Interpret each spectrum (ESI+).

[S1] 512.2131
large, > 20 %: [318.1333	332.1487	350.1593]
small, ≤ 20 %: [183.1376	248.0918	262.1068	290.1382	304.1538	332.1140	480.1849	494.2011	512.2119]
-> The ion is C24H34NO11+. Observed at 5.2 min.
Peak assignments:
- 290.1382: C16H20NO4+
- 318.1333: C17H20NO5+
- 332.1487: C18H22NO5+
- 350.1593: C18H24NO6+
- 480.1849: C23H30NO10+ (CH4O lost)
- 494.2011: C24H32NO10+ (H2O lost)
- 512.2119: precursor

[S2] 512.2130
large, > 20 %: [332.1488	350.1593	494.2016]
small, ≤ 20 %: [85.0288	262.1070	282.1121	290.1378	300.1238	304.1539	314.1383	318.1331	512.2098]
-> Likely formula C24H33NO11 ([M+H]+, ion C24H34NO11+). Observed at 5.2 min.
Peak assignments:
- 262.1070: C14H16NO4+
- 304.1539: C17H22NO4+
- 318.1331: C17H20NO5+
- 332.1488: C18H22NO5+
- 350.1593: C18H24NO6+
- 494.2016: C24H32NO10+ (H2O lost)
- 512.2098: precursor

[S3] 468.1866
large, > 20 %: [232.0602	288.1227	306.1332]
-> The ion is C22H30NO10+. Observed at 5.2 min.
Peak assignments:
- 232.0602: C12H10NO4+
- 288.1227: C16H18NO4+
- 306.1332: C16H20NO5+

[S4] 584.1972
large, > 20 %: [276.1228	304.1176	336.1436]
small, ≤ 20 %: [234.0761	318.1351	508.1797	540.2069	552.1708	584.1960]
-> Tentative composition C26H34NO14+. Observed at 5.2 min.
Peak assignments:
- 276.1228: C15H18NO4+
- 304.1176: C16H18NO5+
- 336.1436: C17H22NO6+
- 552.1708: C25H30NO13+ (CH4O lost)
- 584.1960: precursor

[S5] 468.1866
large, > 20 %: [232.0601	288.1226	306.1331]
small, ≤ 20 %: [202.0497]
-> The ion is C22H30NO10+. Observed at 5.2 min.
Peak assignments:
- 232.0601: C12H10NO4+
- 288.1226: C16H18NO4+
- 306.1331: C16H20NO5+

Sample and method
Organism or sample type: Ptelea trifoliata
Instrument: Orbitrap Fusion
Material: leaf
Setting: botanical garden, adult live plants
Title: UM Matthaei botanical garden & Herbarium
